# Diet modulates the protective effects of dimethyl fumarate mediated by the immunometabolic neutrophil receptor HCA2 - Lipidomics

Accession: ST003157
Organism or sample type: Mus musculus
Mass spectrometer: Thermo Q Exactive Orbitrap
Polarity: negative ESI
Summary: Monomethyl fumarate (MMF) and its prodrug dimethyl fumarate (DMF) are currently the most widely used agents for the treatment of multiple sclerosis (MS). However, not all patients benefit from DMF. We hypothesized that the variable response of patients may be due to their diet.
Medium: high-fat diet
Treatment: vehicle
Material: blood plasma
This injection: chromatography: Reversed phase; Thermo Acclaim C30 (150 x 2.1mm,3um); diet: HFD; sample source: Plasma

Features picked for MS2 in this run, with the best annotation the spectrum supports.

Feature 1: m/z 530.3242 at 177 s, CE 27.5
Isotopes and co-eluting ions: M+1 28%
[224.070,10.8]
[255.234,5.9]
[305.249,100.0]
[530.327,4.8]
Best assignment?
The ion is C27H49NO7P-. Likely class: Glycerophospholipids.
Peak formulas, by exact mass: 224.070 C7H15NO5P-; 255.234 C16H31O2-; 305.249 C20H33O2-; 530.327 C27H49NO7P- (precursor)

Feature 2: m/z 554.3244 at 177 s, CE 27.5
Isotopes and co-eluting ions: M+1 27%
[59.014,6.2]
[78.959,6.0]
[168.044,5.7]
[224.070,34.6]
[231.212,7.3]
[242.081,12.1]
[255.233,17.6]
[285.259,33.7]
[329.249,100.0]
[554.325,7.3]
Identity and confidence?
The ion is C29H49NO7P-. Likely class: Glycerophospholipids.
Peak formulas, by exact mass: 59.014 C2H3O2-; 78.959 O3P-; 168.044 C4H11NO4P-; 224.070 C7H15NO5P-; 231.212 C17H27-; 242.081 C7H17NO6P-; 255.233 C16H31O2-; 285.259 C21H33-; 329.249 C22H33O2-; 554.325 C29H49NO7P- (precursor)

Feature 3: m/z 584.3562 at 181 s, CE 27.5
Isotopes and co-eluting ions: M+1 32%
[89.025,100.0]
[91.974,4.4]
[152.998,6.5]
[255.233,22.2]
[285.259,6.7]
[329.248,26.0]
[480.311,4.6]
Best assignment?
The ion is C27H55NO10P-. This ion alone may not settle the call.
Peak formulas, by exact mass: 89.025 C3H5O3-; 152.998 C3H6O5P-; 255.233 C16H31O2-; 285.259 C21H33-; 480.311 C23H47NO7P-

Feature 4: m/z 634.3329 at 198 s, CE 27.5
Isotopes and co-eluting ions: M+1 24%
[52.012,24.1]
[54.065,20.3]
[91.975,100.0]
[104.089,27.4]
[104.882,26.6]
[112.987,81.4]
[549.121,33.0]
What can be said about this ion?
The ion is C28H54NNaO11P-. This ion alone may not settle the call.

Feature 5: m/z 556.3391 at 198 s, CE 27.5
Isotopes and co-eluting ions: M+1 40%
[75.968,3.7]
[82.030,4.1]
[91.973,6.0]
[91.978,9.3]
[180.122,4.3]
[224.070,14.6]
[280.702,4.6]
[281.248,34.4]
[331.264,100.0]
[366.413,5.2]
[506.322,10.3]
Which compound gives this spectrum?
Ion C29H51NO7P-, likely [M-H]- of C29H52NO7P; structure open. Likely class: Glycerophospholipids.
Peak formulas, by exact mass: 82.030 C4H4NO-; 224.070 C7H15NO5P-; 281.248 C18H33O2-; 331.264 C22H35O2-
Possible structures for C29H52NO7P [M-H]- (probability): CCCCCC=CCC=CCC=CCC=CCCCCCC(=O)OCC(O)COP(=O)(O)OCCN(C)C (in silico), p=0.14; none of these, p=0.86

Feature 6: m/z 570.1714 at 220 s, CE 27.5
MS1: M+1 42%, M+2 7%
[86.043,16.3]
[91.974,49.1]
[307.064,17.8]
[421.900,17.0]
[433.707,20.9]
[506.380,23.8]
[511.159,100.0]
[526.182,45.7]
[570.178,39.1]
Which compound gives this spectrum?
No annotation.

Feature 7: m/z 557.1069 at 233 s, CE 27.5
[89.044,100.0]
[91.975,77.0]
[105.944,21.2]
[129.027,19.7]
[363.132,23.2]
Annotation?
No confident match or formula.

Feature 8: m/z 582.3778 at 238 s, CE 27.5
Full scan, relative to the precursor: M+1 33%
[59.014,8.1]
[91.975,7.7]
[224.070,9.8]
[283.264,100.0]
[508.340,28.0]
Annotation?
[M+CH3COO]- of LPC 18:0, C26H54NO7P; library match, given at the level the spectrum supports.
Peak formulas, by exact mass: 224.070 C7H15NO5P-; 283.264 C18H35O2-; 508.340 C25H51NO7P-

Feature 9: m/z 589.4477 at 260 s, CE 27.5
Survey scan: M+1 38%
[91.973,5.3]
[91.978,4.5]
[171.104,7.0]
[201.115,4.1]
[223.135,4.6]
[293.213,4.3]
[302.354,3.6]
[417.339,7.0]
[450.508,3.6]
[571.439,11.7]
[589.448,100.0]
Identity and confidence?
C36H61O6- fits the precursor and fragments; [M-H]- of C36H62O6. Structure not assigned.
Peak formulas, by exact mass: 171.104 C9H15O3-; 201.115 C10H17O4-; 223.135 C13H19O3-; 293.213 C18H29O3-; 417.339 C27H45O3-; 571.439 C36H59O5-; 589.448 C36H61O6- (precursor)

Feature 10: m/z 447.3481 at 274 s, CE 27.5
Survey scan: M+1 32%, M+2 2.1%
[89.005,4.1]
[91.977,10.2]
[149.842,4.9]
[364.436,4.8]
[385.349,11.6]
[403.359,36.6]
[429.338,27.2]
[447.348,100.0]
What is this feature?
Best ion formula, uncertain: C28H47O4-.
Peak formulas, by exact mass: 385.349 C27H45O-; 403.359 C27H47O2-; 429.338 C28H45O3-; 447.348 C28H47O4- (precursor)
Possible structures for C28H48O4 [M-H]- (probability): O=C(O)C1(CCCCCCC=CCCCCCCCCC2(C(=O)O)CCCC2)CCCC1, p=0.07; O=C(O)C1(CCCCCCC=CCCCCCCC2(C(=O)O)CCCCC2)CCCCC1, p=0.06; none of these, p=0.87

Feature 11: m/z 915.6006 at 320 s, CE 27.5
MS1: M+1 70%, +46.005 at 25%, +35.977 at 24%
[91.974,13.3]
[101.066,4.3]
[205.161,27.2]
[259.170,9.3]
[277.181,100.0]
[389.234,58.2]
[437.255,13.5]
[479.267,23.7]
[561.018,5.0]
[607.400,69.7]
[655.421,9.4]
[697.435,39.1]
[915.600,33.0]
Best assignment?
Ion C56H83O10-, likely [M-H]- of C56H84O10; structure open. Likely class: Benzene and substituted derivatives.
Peak formulas, by exact mass: 205.161 C14H21O-; 259.170 C17H23O2-; 277.181 C17H25O3-; 389.234 C23H33O5-; 437.255 C24H37O7-; 479.267 C26H39O8-; 607.400 C38H55O6-; 655.421 C39H59O8-; 697.435 C41H61O9-; 915.600 C56H83O10- (precursor)
Possible structures for C56H84O10 [M-H]- (probability): CC(C)(C)c1cc(CCC(=O)OCC(CO)(COC(=O)CCc2cc(C(C)(C)C)c(O)c(C(C)(C)C)c2)COC(=O)CCc2cc(C(C)(C)C)c(O)c(C(C)(C)C)c2)cc(C(C)(C)C)c1O, p=0.56; none of these, p=0.44

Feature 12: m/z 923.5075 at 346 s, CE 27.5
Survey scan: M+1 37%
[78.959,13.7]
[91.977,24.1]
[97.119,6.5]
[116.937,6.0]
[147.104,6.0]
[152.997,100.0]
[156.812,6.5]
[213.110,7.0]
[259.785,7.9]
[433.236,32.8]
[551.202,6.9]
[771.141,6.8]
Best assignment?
[M-H]- of C45H82O15P2: DLCL 36:4, CCCCCC=CC=CCCCCCCCCC(=O)OCC(O)COP(=O)(O)OCC(O)COP(=O)(O)OCC(O)COC(=O)CCCCCCCCC=CC=CCCCCC, or an isomer much like it. Likely class: Glycerophospholipids.
Peak formulas, by exact mass: 78.959 O3P-; 147.104 C7H15O3-; 152.997 C3H6O5P-
Possible structures for C45H82O15P2 [M-H]- (probability): DLCL 36:4, CCCCCC=CC=CCCCCCCCCC(=O)OCC(O)COP(=O)(O)OCC(O)COP(=O)(O)OCC(O)COC(=O)CCCCCCCCC=CC=CCCCCC, p=0.39; none of these, p=0.61

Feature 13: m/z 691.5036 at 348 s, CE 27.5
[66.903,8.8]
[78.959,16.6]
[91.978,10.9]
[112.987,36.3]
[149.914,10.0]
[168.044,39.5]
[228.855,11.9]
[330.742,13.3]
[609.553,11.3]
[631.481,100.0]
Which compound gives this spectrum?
[M+HCOO]- of SM 30:1;O2, C35H71N2O6P.
Peak formulas, by exact mass: 78.959 O3P-; 112.987 C4HO4-; 168.044 C4H11NO4P-; 631.481 C34H68N2O6P-

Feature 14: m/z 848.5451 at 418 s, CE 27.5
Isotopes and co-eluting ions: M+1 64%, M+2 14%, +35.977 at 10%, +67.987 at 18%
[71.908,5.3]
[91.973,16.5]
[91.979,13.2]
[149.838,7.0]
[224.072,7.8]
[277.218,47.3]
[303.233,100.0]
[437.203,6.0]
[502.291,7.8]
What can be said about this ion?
Ion C47H79NO10P-, likely [M+HCOO]- of C46H78NO8P; structure open.
Peak formulas, by exact mass: 277.218 C18H29O2-; 303.233 C20H31O2-

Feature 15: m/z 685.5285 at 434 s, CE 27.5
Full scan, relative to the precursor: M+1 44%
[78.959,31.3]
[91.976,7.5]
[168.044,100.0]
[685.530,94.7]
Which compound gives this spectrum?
The ion is C38H74N2O6P-. This ion alone may not settle the call.
Peak formulas, by exact mass: 78.959 O3P-; 168.044 C4H11NO4P-; 685.530 C38H74N2O6P- (precursor)

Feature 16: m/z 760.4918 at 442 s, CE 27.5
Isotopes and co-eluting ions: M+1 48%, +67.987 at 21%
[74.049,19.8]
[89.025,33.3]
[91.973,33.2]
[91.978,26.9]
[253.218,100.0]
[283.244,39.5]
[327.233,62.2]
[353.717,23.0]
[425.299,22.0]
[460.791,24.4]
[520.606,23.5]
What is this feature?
[M-H]- of PE 38:7, C43H72NO8P.
Peak formulas, by exact mass: 89.025 C3H5O3-; 253.218 C16H29O2-; 283.244 C21H31-

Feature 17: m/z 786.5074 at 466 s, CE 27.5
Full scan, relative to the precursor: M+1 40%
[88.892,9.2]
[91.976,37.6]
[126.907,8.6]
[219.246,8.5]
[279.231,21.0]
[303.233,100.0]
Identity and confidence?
Ion C45H73NO8P-, likely [M-H]- of C45H74NO8P; structure open.
Peak formulas, by exact mass: 303.233 C20H31O2-

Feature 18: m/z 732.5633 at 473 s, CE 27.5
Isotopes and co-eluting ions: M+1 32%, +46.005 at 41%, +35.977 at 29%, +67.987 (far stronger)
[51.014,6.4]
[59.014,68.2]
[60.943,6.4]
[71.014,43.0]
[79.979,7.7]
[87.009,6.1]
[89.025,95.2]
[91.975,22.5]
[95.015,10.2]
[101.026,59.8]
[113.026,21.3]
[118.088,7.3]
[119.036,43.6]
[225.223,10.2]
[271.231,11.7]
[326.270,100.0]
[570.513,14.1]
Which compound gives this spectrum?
[M-H]- of HexCer 34:0;O4, C40H79NO10.
Peak formulas, by exact mass: 59.014 C2H3O2-; 71.014 C3H3O2-; 87.009 C3H3O3-; 89.025 C3H5O3-; 95.015 C5H3O2-; 101.026 C4H5O3-; 113.026 C5H5O3-; 118.088 C5H12NO2-; 119.036 C4H7O4-; 225.223 C15H29O-; 326.270 C19H36NO3-; 570.513 C34H68NO5-

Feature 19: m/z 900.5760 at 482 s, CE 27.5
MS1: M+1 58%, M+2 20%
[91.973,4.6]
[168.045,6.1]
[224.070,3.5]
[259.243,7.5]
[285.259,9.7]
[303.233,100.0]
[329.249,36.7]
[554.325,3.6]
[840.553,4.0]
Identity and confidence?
phosphatidylcholine; PC 20:4_22:5; C50H82NO8P; [M+HCOO]-.
Peak formulas, by exact mass: 259.243 C19H31-; 285.259 C21H33-; 303.233 C20H31O2-; 329.249 C22H33O2-; 840.553 C49H79NO8P-

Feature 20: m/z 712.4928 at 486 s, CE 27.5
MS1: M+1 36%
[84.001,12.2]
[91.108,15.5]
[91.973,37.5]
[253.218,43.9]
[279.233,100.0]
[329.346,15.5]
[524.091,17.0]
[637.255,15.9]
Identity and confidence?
Ion C39H71NO8P-, likely [M-H]- of C39H72NO8P; structure open. Likely class: Glycerophospholipids.
Peak formulas, by exact mass: 253.218 C16H29O2-; 279.233 C18H31O2-; 329.346 C21H45O2-
